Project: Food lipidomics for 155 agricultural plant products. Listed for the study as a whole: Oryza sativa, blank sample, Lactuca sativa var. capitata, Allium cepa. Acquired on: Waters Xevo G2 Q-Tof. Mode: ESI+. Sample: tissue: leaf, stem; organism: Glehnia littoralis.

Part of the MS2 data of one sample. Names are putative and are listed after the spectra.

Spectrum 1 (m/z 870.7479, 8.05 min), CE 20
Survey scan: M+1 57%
109.0998:12 261.2133:71 573.4831:100[C37H65O4+] 574.4642:36 574.5030:13[C33H68NO6+] 575.4847:79 575.5308:36 576.4965:19[C36H66NO4+] 576.5296:12[C41H68O+•] 597.4872:60[C39H65O4+] 598.4926:25 599.4747:13 599.4993:37[C39H67O4+] 600.5104:44[C39H68O4+•] 853.7142:24 854.7615:15 855.7373:12 870.7527:48[C55H100NO6+ precursor]
Spectrum 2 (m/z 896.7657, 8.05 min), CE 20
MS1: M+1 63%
109.1014:3 121.0940:3 135.1182:3 161.1311:2 175.1512:3 261.2328:3 263.2382:6[C18H31O+] 337.2766:4 597.4861:8[C39H65O4+] 598.4935:5 599.5013:100[C39H67O4+] 600.5007:41[C38H66NO4+] 601.5081:20 602.5245:7 879.7380:18[C57H99O6+ loss of NH3] 880.7426:9[C56H98NO6+ loss of CH4] 881.7421:4 896.7654:22[C57H102NO6+ precursor]
Spectrum 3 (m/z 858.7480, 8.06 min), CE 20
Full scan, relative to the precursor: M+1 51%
109.1026:6 337.2654:7 561.4892:100[C36H65O4+] 562.4706:9 562.4918:31 563.4803:5 563.5133:7 585.4864:12[C38H65O4+] 599.5023:55[C39H67O4+] 599.5286:16[C39H69NO3+•] 600.5074:35[C39H68O4+•] 601.4978:6 601.5289:9 841.6987:10 841.7438:11 842.7219:10[C53H96NO6+ loss of CH4] 842.7609:7 858.7415:26

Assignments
1 (870.7479): The ion is C55H100NO6+. Likely class: Glycerolipids.
2 (896.7657): The ion is C57H102NO6+. Likely class: Glycerolipids.
3 (858.7480): Level 3: TG 51:4 | C54H96O6 | [M+NH4]+.
